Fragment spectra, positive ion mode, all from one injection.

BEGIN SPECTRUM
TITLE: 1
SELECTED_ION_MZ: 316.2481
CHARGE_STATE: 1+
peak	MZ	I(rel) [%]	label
1	81.0700	14	C6H9+
2	83.0856	6	C6H11+
3	95.0855	14	C7H11+
4	107.0854	10	C8H11+
5	109.1011	28	C8H13+
6	121.1011	33	C9H13+
7	123.1167	15	C9H15+
8	125.0960	32	C8H13O+
9	135.1167	9	C10H15+
10	139.1116	8	C9H15O+
11	147.1167	9	C11H15+
12	203.1794	100	C15H23+
13	221.1899	13	C15H25O+ loss of C2H9NO3
14	249.1848	9	C16H25O2+ loss of CH9NO2
15	253.2161	5	C16H29O2+ loss of CH5NO2
16	267.1953	10	C16H27O3+ loss of CH7NO
17	281.2111	11	C17H29O3+ loss of H2O + NH3
18	299.2216	5	C17H31O4+ loss of NH3
END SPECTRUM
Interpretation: The ion is C17H34NO4+. Retention 581 s.

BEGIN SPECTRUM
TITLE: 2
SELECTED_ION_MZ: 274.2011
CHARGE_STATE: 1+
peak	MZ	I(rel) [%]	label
1	81.0699	6	C6H9+
2	95.0854	10	C7H11+
3	105.0697	4	C8H9+
4	119.0853	7	C9H11+
5	121.1009	3
6	123.0802	5	C8H11O+
7	133.1009	6	C10H13+
8	135.1165	4
9	137.1322	6	C10H17+
10	147.1165	4
11	161.1322	39	C12H17+
12	171.1165	8	C13H15+
13	179.1427	25	C12H19O+ loss of C2H9NO3
14	189.1270	14	C13H17O+ loss of CH11NO3
15	207.1376	13	C13H19O2+ loss of CH9NO2
16	225.1481	24	C13H21O3+ loss of CH7NO
17	243.1587	100	C13H23O4+ loss of CH5N
18	257.1742	8	C14H25O4+ loss of NH3
END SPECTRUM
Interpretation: The ion is C14H28NO4+. Retention 569 s.

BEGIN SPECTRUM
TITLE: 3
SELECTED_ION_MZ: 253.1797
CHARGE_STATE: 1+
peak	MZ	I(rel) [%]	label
1	81.0700	14	C6H9+
2	93.0699	10	C7H9+
3	95.0855	19	C7H11+
4	105.0699	10	C8H9+
5	107.0855	9	C8H11+
6	119.0855	13	C9H11+
7	123.0804	11	C8H11O+
8	133.1011	14	C10H13+
9	147.1168	11	C11H15+
10	175.0754	15
11	175.1481	38	C13H19+ loss of C2H6O3
12	185.1325	28	C14H17+ loss of CH8O3
13	193.1586	25	C13H21O+ loss of C2H4O2
14	203.1430	53	C14H19O+ loss of CH6O2
15	221.1537	100	C14H21O2+ loss of CH4O
16	225.1849	30	C14H25O2+ loss of CO
17	235.1118	18
18	253.1798	54	C15H25O3+ precursor
END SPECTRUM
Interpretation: The ion is C15H25O3+. May be an in-source fragment. Retention 581 s.

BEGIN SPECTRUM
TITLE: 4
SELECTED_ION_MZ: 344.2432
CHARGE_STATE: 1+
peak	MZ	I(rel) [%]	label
1	95.0856	4
2	97.0649	4
3	107.0856	4	C8H11+
4	121.1012	5	C9H13+
5	123.0804	5	C8H11O+
6	125.0597	4
7	135.1168	6	C10H15+
8	137.0598	7	C8H9O2+
9	147.1167	5	C11H15+
10	213.1638	5	C16H21+
11	223.1484	5
12	231.1745	5	C16H23O+
13	241.1587	9	C17H21O+
14	249.1850	22	C16H25O2+ loss of C2H9NO3
15	259.1692	15	C17H23O2+ loss of CH11NO3
16	277.1799	100	C17H25O3+ loss of CH9NO2
17	295.1904	87	C17H27O4+ loss of CH7NO
18	313.2007	4
END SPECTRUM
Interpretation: The ion is C18H34NO5+. Retention 574 s.

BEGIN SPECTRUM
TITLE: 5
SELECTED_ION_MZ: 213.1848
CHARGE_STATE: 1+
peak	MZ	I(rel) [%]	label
1	79.0544	9	C6H7+
2	81.0700	66	C6H9+
3	83.0856	7	C6H11+
4	85.0649	24	C5H9O+
5	93.0699	13	C7H9+
6	95.0855	29	C7H11+
7	97.1012	9	C7H13+
8	99.0804	12	C6H11O+
9	107.0855	21	C8H11+
10	109.1012	11	C8H13+
11	111.1168	4	C8H15+
12	121.1011	28
13	123.1168	33	C9H15+ loss of C4H10O2
14	135.1167	18	C10H15+ loss of C3H10O2
15	137.1324	4	C10H17+ loss of C3H8O2
16	177.1638	26	C13H21+ loss of 2 H2O
17	195.1742	5	C13H23O+ loss of H2O
18	213.1848	100	C13H25O2+ precursor
END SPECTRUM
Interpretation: Likely formula C13H24O2 ([M+H]+, ion C13H25O2+). Retention 578 s.

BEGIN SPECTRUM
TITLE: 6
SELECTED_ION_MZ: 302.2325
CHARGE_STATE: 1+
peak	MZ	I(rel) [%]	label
1	81.0700	3
2	93.0699	3
3	95.0491	3
4	95.0855	4
5	107.0855	3
6	109.0648	7	C7H9O+
7	119.0855	3
8	121.1011	3
9	135.1167	4
10	189.1636	4	C14H21+
11	225.1849	16	C14H25O2+ loss of C2H7NO2
12	235.1693	48	C15H23O2+ loss of CH9NO2
13	253.1797	100	C15H25O3+ loss of CH7NO
14	256.1621	3
15	267.1954	10	C16H27O3+ loss of H2O + NH3
END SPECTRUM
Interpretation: The ion is C16H32NO4+. Retention 587 s.

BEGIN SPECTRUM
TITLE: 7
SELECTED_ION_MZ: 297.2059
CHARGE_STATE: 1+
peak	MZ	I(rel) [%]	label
1	81.0701	81	C6H9+
2	93.0699	42	C7H9+
3	95.0856	100	C7H11+
4	107.0856	50	C8H11+
5	109.1012	69	C8H13+
6	111.0441	56	C6H7O2+
7	121.1011	61	C9H13+
8	123.1168	37	C9H15+
9	133.1012	35	C10H13+
10	135.1168	48	C10H15+
11	145.1013	44	C11H13+
12	147.1168	38	C11H15+
13	187.1480	34	C14H19+
14	209.1901	54	C14H25O+ loss of C3H4O3
15	237.0908	43
16	265.1799	66	C16H25O3+ loss of CH4O
17	265.2163	54
18	283.1902	53	C16H27O4+ loss of CH2
END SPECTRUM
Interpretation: The ion is C17H29O4+. Retention 593 s.

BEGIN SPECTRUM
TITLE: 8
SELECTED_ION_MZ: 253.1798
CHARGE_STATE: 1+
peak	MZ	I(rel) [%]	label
1	81.0684	21
2	93.0682	19
3	95.0475	19
4	95.0839	25
5	107.0838	16
6	109.0631	21
7	119.0839	26
8	133.1012	24	C10H13+
9	135.1168	19	C10H15+
10	161.1327	15	C12H17+ loss of C3H8O3
11	175.1481	21	C13H19+ loss of C2H6O3
12	179.1431	15	C12H19O+ loss of C3H6O2
13	193.1589	21	C13H21O+ loss of C2H4O2
14	221.1181	15
15	221.1536	27	C14H21O2+ loss of CH4O
16	225.1850	27	C14H25O2+ loss of CO
17	235.1694	71	C15H23O2+ loss of H2O
18	253.1805	100	C15H25O3+ precursor
END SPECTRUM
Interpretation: The ion is C15H25O3+. Retention 587 s.

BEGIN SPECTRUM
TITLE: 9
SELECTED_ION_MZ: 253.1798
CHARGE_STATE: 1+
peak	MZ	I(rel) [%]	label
1	81.0700	42	C6H9+
2	95.0855	47	C7H11+
3	105.0699	22	C8H9+
4	109.1012	29	C8H13+
5	115.0390	30	C5H7O3+
6	119.0855	34	C9H11+
7	121.1011	22	C9H13+
8	123.1167	25	C9H15+
9	133.1012	36	C10H13+
10	151.0755	21	C9H11O2+
11	161.0962	31
12	161.1325	21	C12H17+ loss of C3H8O3
13	175.1483	33	C13H19+ loss of C2H6O3
14	179.1068	58	C11H15O2+ loss of C4H10O
15	179.1429	73	C12H19O+ loss of C3H6O2
16	221.1537	40	C14H21O2+ loss of CH4O
17	235.2053	25
18	253.1806	100	C15H25O3+ precursor
END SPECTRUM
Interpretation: The ion is C15H25O3+. May be an in-source fragment. Retention 576 s.

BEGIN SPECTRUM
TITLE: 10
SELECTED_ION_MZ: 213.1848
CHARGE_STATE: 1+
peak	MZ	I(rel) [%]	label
1	79.0544	7	C6H7+
2	81.0700	46	C6H9+
3	83.0856	10	C6H11+
4	85.0649	8	C5H9O+
5	93.0699	14	C7H9+
6	95.0855	54	C7H11+
7	97.1011	8	C7H13+
8	99.0804	7	C6H11O+
9	107.0855	18	C8H11+
10	109.1011	11	C8H13+
11	113.0960	4	C7H13O+
12	121.1011	26
13	123.1167	9	C9H15+ loss of C4H10O2
14	135.1167	21	C10H15+ loss of C3H10O2
15	137.1324	7	C10H17+ loss of C3H8O2
16	149.1325	3	C11H17+ loss of C2H8O2
17	177.1637	18	C13H21+ loss of 2 H2O
18	213.1848	100	C13H25O2+ precursor
END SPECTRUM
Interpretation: Likely formula C13H24O2 ([M+H]+, ion C13H25O2+). Retention 571 s.

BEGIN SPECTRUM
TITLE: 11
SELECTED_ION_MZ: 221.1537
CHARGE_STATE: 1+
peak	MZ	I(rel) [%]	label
1	91.0543	6	C7H7+
2	93.0699	12	C7H9+
3	95.0855	6	C7H11+
4	105.0699	6	C8H9+
5	119.0855	13	C9H11+
6	121.1012	7	C9H13+
7	123.0804	8	C8H11O+ loss of C6H10O
8	133.1012	14	C10H13+ loss of C4H8O2
9	137.0598	12	C8H9O2+ loss of C6H12
10	137.0961	8	C9H13O+ loss of C5H8O
11	147.1170	9	C11H15+ loss of C3H6O2
12	151.0755	7	C9H11O2+ loss of C5H10
13	161.0962	9	C11H13O+ loss of C3H8O
14	161.1326	32	C12H17+ loss of C2H4O2
15	175.1501	8
16	185.1326	7	C14H17+ loss of 2 H2O
17	203.1431	10	C14H19O+ loss of H2O
18	221.1539	100	C14H21O2+ precursor
END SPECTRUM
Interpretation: The ion is C14H21O2+. May be an in-source fragment. Retention 569 s.

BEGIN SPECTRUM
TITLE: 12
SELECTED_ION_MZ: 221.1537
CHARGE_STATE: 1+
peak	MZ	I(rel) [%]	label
1	81.0700	19	C6H9+
2	93.0699	18	C7H9+
3	95.0855	30	C7H11+
4	105.0699	12	C8H9+
5	107.0855	16	C8H11+
6	109.1012	13	C8H13+
7	119.0855	33	C9H11+
8	121.1011	14	C9H13+
9	123.0804	50	C8H11O+ loss of C6H10O
10	133.1012	16	C10H13+ loss of C4H8O2
11	135.1167	11	C10H15+ loss of C4H6O2
12	137.0961	30	C9H13O+ loss of C5H8O
13	147.1168	11	C11H15+ loss of C3H6O2
14	175.1481	52	C13H19+ loss of CH2O2
15	185.1325	42	C14H17+ loss of 2 H2O
16	193.1586	18	C13H21O+ loss of CO
17	203.1430	31	C14H19O+ loss of H2O
18	221.1537	100	C14H21O2+ precursor
END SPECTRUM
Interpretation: The ion is C14H21O2+. May be an in-source fragment. Retention 580 s.

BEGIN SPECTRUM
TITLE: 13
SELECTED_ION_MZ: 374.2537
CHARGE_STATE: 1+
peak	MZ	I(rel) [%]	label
1	81.0691	4	C6H9+
2	91.0543	5	C7H7+
3	93.0689	4
4	95.0855	5	C7H11+
5	107.0855	5	C8H11+
6	119.0855	6	C9H11+
7	133.1012	4	C10H13+
8	145.1012	4	C11H13+
9	229.1592	5	C16H21O+
10	247.1693	16	C16H23O2+
11	257.1536	4
12	265.1798	34	C16H25O3+
13	275.1642	45	C17H23O3+ loss of C2H13NO3
14	279.1959	9	C17H27O3+ loss of C2H9NO3
15	293.1747	100	C17H25O4+ loss of C2H11NO2
16	307.1904	24	C18H27O4+ loss of CH9NO2
17	325.2041	4
18	357.2050	6
END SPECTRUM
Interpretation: Likely formula C19H32O6 ([M+NH4]+, ion C19H36NO6+). Retention 580 s.

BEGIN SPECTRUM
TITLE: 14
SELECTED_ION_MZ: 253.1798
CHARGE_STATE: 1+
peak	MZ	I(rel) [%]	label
1	81.0700	3
2	95.0491	6	C6H7O+
3	137.0597	24	C8H9O2+
4	179.1066	100	C11H15O2+ loss of C4H10O
5	221.1172	9
6	221.1518	4
7	225.1848	5	C14H25O2+ loss of CO
8	253.1797	24	C15H25O3+ precursor
END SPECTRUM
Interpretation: The ion is C15H25O3+. May be an in-source fragment. Retention 568 s.

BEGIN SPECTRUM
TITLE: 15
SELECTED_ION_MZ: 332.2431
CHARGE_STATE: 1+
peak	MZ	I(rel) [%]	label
1	81.0700	15	C6H9+
2	95.0855	23	C7H11+
3	109.1012	15	C8H13+
4	119.0856	9	C9H11+
5	121.1012	16	C9H13+
6	135.1168	18	C10H15+
7	195.1743	20	C13H23O+
8	201.1638	30	C15H21+
9	203.1795	8	C15H23+
10	211.1483	8
11	219.1744	24	C15H23O+
12	221.1900	9	C15H25O+
13	237.1849	28	C15H25O2+ loss of C2H9NO3
14	247.1693	18	C16H23O2+ loss of CH11NO3
15	251.2006	37	C16H27O2+ loss of CH7NO3
16	265.1798	66	C16H25O3+ loss of CH9NO2
17	283.1905	100	C16H27O4+ loss of CH7NO
18	297.2073	20
END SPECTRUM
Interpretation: Likely formula C17H30O5 ([M+NH4]+, ion C17H34NO5+). Retention 572 s.

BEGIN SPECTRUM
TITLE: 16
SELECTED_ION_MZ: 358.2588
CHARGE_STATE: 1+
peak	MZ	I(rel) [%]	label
1	81.0700	6	C6H9+
2	95.0491	34	C6H7O+
3	95.0855	7	C7H11+
4	109.0648	54	C7H9O+
5	109.1012	7	C8H13+
6	119.0855	16	C9H11+
7	121.1011	9	C9H13+
8	123.0804	7	C8H11O+
9	137.0961	15	C9H13O+
10	165.0911	11	C10H13O2+
11	201.1118	11	C10H17O4+
12	227.1798	7	C17H23+
13	263.2006	24	C17H27O2+ loss of C2H9NO3
14	273.1848	15	C18H25O2+ loss of CH11NO3
15	291.1954	100	C18H27O3+ loss of CH9NO2
16	309.2057	35	C18H29O4+ loss of CH7NO
17	323.2218	15	C19H31O4+ loss of H2O + NH3
18	327.2166	10	C18H31O5+ loss of CH5N
END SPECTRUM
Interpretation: The ion is C19H36NO5+. Retention 587 s.

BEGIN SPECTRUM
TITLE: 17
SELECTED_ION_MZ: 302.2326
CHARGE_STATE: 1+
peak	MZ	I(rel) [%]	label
1	81.0700	39	C6H9+
2	95.0856	49	C7H11+
3	109.1012	35	C8H13+
4	111.0441	31	C6H7O2+
5	121.1012	29	C9H13+
6	123.1168	33	C9H15+
7	133.1012	25	C10H13+
8	189.1638	26	C14H21+
9	196.1778	32
10	221.1900	35	C15H25O+ loss of CH7NO3
11	235.1694	34	C15H23O2+ loss of CH9NO2
12	249.1850	47	C16H25O2+ loss of 2 H2O + NH3
13	252.1676	43
14	252.2039	50
15	253.1798	100	C15H25O3+ loss of CH7NO
16	267.1958	39	C16H27O3+ loss of H2O + NH3
17	270.1783	89
18	285.2067	31	C16H29O4+ loss of NH3
END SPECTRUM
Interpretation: Likely formula C16H28O4 ([M+NH4]+, ion C16H32NO4+). Retention 572 s.

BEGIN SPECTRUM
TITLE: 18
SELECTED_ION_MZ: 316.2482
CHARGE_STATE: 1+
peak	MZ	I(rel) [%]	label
1	81.0700	19	C6H9+
2	95.0855	21	C7H11+
3	107.0855	12	C8H11+
4	109.1012	55	C8H13+
5	111.0804	45	C7H11O+
6	121.1012	21	C9H13+
7	123.1168	20	C9H15+
8	125.0961	21	C8H13O+
9	133.1012	11	C10H13+
10	147.1168	13	C11H15+
11	149.1325	15	C11H17+
12	203.1795	100	C15H23+
13	221.1900	19	C15H25O+ loss of C2H9NO3
14	243.1016	18
15	249.1849	29	C16H25O2+ loss of CH9NO2
16	263.2006	19	C17H27O2+ loss of 2 H2O + NH3
17	267.1955	39	C16H27O3+ loss of CH7NO
18	281.2113	15	C17H29O3+ loss of H2O + NH3
END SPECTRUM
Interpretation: The ion is C17H34NO4+. Retention 588 s.

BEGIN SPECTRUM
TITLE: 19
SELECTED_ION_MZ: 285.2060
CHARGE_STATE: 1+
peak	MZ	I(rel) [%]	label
1	81.0700	10	C6H9+
2	93.0699	9	C7H9+
3	95.0491	18	C6H7O+
4	95.0855	10	C7H11+
5	105.0699	5	C8H9+
6	107.0856	7	C8H11+
7	119.0855	7	C9H11+
8	121.1012	6	C9H13+
9	133.1012	8	C10H13+
10	135.1167	10	C10H15+
11	159.1170	5
12	189.1637	10	C14H21+ loss of C2H8O4
13	193.1587	5	C13H21O+ loss of C3H8O3
14	217.1588	5	C15H21O+ loss of CH8O3
15	225.1849	22	C14H25O2+ loss of C2H4O2
16	235.1694	77	C15H23O2+ loss of CH6O2
17	253.1799	100	C15H25O3+ loss of CH4O
18	267.1964	5	C16H27O3+ loss of H2O
END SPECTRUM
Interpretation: Likely formula C16H28O4 ([M+H]+, ion C16H29O4+). Retention 586 s.

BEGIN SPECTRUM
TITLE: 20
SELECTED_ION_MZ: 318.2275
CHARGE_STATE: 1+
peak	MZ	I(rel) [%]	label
1	81.0701	52	C6H9+
2	95.0856	19	C7H11+
3	99.0805	30	C6H11O+
4	109.1012	12	C8H13+
5	111.0441	20	C6H7O2+
6	115.0754	13	C6H11O2+
7	123.1168	11	C9H15+
8	127.0753	12	C7H11O2+
9	163.1481	11	C12H19+
10	173.1325	12	C13H17+
11	195.1743	21	C13H23O+
12	209.1535	19	C13H21O2+
13	223.1692	19	C14H23O2+ loss of C2H9NO3
14	241.1799	15	C14H25O3+ loss of C2H7NO2
15	251.1642	40	C15H23O3+ loss of CH9NO2
16	251.2006	22
17	269.1749	100	C15H25O4+ loss of CH7NO
18	283.1907	12	C16H27O4+ loss of H2O + NH3
END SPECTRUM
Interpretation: Likely formula C16H28O5 ([M+NH4]+, ion C16H32NO5+). Retention 573 s.

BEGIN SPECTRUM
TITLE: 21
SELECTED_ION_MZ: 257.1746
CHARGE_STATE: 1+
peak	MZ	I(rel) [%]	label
1	81.0700	11	C6H9+
2	83.0856	5	C6H11+
3	95.0855	18	C7H11+
4	105.0698	8	C8H9+
5	119.0855	13	C9H11+
6	121.1011	5	C9H13+
7	123.0803	9	C8H11O+
8	133.1011	12	C10H13+
9	135.1167	7	C10H15+
10	137.1324	9	C10H17+
11	147.1168	7	C11H15+
12	161.1325	61	C12H17+ loss of C2H8O4
13	171.1168	14	C13H15+ loss of CH10O4
14	179.1430	35	C12H19O+ loss of C2H6O3
15	189.1273	23	C13H17O+ loss of CH8O3
16	207.1379	18	C13H19O2+ loss of CH6O2
17	225.1484	17	C13H21O3+ loss of CH4O
18	243.1591	100	C13H23O4+ loss of CH2
END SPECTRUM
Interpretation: The ion is C14H25O4+. Retention 570 s.

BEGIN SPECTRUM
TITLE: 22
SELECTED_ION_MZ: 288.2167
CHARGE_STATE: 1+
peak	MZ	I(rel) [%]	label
1	95.0854	4
2	119.0854	5	C9H11+
3	123.0803	5	C8H11O+
4	137.0960	3
5	175.1479	18	C13H19+
6	185.1323	9	C14H17+
7	193.1585	12	C13H21O+ loss of C2H9NO3
8	203.1429	13	C14H19O+ loss of CH11NO3
9	221.1534	100	C14H21O2+ loss of CH9NO2
10	225.1847	3
11	239.1639	46	C14H23O3+ loss of CH7NO
12	253.1796	6	C15H25O3+ loss of H2O + NH3
13	257.1744	41	C14H25O4+ loss of CH5N
14	271.1901	12	C15H27O4+ loss of NH3
END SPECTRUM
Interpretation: The ion is C15H30NO4+. Retention 581 s.

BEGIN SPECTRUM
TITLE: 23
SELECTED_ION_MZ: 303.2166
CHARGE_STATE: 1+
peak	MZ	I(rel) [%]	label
1	81.0700	7	C6H9+
2	93.0699	13	C7H9+
3	95.0855	8	C7H11+
4	107.0855	7	C8H11+
5	111.0440	7	C6H7O2+
6	119.0855	16	C9H11+
7	121.1011	8	C9H13+
8	123.0804	10	C8H11O+
9	137.0961	11	C9H13O+
10	161.1324	9	C12H17+
11	175.1481	23	C13H19+
12	185.1324	20	C14H17+
13	193.1586	7	C13H21O+
14	203.1430	32	C14H19O+
15	221.1536	100	C14H21O2+ loss of C2H10O3
16	235.1693	8	C15H23O2+ loss of CH8O3
17	253.1798	38	C15H25O3+ loss of CH6O2
18	254.1832	67
END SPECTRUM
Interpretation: Likely formula C16H30O5 ([M+H]+, ion C16H31O5+). Retention 568 s.

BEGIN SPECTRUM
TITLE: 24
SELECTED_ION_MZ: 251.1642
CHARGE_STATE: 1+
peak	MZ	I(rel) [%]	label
1	119.0854	3
2	131.0853	9	C10H11+
3	145.1010	12	C11H13+
4	173.1322	55	C13H17+ loss of C2H6O3
5	191.1427	11	C13H19O+ loss of C2H4O2
6	219.1377	100	C14H19O2+ loss of CH4O
7	251.1638	4	C15H23O3+ precursor
END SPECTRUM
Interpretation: The ion is C15H23O3+. Retention 568 s.

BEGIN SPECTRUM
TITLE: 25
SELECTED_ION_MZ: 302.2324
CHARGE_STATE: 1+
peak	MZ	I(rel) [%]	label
1	81.0699	4	C6H9+
2	95.0855	6	C7H11+
3	107.0855	3
4	133.1010	4
5	135.1166	4	C10H15+
6	149.1324	3
7	189.1636	11	C14H21+
8	225.1848	47	C14H25O2+ loss of C2H7NO2
9	235.1692	4
10	253.1796	100	C15H25O3+ loss of CH7NO
END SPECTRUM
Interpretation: The ion is C16H32NO4+. Retention 581 s.

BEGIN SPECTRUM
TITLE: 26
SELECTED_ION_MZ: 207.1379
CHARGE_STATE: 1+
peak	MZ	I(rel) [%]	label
1	79.0544	10	C6H7+
2	81.0700	14	C6H9+
3	91.0543	14	C7H7+
4	93.0699	15	C7H9+
5	95.0856	12	C7H11+
6	105.0699	19	C8H9+
7	107.0855	12	C8H11+
8	109.0648	12	C7H9O+ loss of C6H10O
9	119.0856	18	C9H11+ loss of C4H8O2
10	123.0804	15	C8H11O+ loss of C5H8O
11	129.0698	9	C10H9+ loss of C3H10O2
12	133.1012	21	C10H13+ loss of C3H6O2
13	147.0805	10	C10H11O+ loss of C3H8O
14	147.1168	42	C11H15+ loss of C2H4O2
15	161.1326	43	C12H17+ loss of CH2O2
16	171.1169	36	C13H15+ loss of 2 H2O
17	189.1274	71	C13H17O+ loss of H2O
18	207.1380	100	C13H19O2+ precursor
END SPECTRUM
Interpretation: The ion is C13H19O2+. Retention 570 s.

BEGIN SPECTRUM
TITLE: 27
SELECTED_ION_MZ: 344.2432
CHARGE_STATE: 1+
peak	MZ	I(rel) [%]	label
1	95.0856	26	C7H11+
2	107.0856	17	C8H11+
3	109.1013	21	C8H13+
4	121.1013	18	C9H13+
5	123.0805	22	C8H11O+
6	133.1012	16	C10H13+
7	137.0962	22	C9H13O+
8	151.0755	35	C9H11O2+
9	203.1069	16
10	213.1638	20	C16H21+
11	231.1745	21	C16H23O+
12	249.1851	76	C16H25O2+ loss of C2H9NO3
13	259.1694	33	C17H23O2+ loss of CH11NO3
14	263.1274	22
15	277.1800	100	C17H25O3+ loss of CH9NO2
16	291.1959	22	C18H27O3+ loss of 2 H2O + NH3
17	295.1903	70	C17H27O4+ loss of CH7NO
18	313.2009	24	C17H29O5+ loss of CH5N
END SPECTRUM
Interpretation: The ion is C18H34NO5+. Retention 569 s.

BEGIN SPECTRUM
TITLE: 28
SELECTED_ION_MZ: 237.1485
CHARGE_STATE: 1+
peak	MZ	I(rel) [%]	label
1	81.0701	4	C6H9+
2	93.0699	4
3	95.0492	100	C6H7O+
4	95.0855	6	C7H11+
5	99.0440	4	C5H7O2+
6	107.0856	3
7	109.0648	29	C7H9O+
8	121.1012	4
9	161.1325	3
10	163.0390	6
11	165.1275	19	C11H17O+ loss of C3H4O2
12	177.1637	3
13	179.1431	39	C12H19O+ loss of C2H2O2
14	237.1471	3	C14H21O3+ precursor
END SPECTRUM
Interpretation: The ion is C14H21O3+. Retention 590 s.

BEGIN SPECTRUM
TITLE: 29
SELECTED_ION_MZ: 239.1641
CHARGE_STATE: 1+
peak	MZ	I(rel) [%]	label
1	79.0544	8	C6H7+
2	81.0700	11	C6H9+
3	93.0699	7	C7H9+
4	95.0855	19	C7H11+
5	109.1012	10	C8H13+
6	119.0855	13	C9H11+
7	137.0961	11	C9H13O+
8	147.1168	10	C11H15+ loss of C3H8O3
9	155.1066	15	C9H15O2+ loss of C5H8O
10	161.1325	14	C12H17+ loss of C2H6O3
11	165.1274	100	C11H17O+ loss of C3H6O2
12	175.1480	7	C13H19+ loss of CH2O2 + H2O
13	179.1430	26	C12H19O+ loss of C2H4O2
14	189.1273	12	C13H17O+ loss of CH6O2
15	193.1587	10	C13H21O+ loss of CH2O2
16	207.1379	69	C13H19O2+ loss of CH4O
17	221.1537	16	C14H21O2+ loss of H2O
18	239.1633	7	C14H23O3+ precursor
END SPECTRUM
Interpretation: The ion is C14H23O3+. May be an in-source fragment. Retention 577 s.

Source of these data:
Source given for the study: Ocean Environmental Samples
Instrument: Q Exactive
Sample metadata: method: Q Exactive LC-MS
Study: 220420 PlumesBlooms EnvMetabOrbi
Accession: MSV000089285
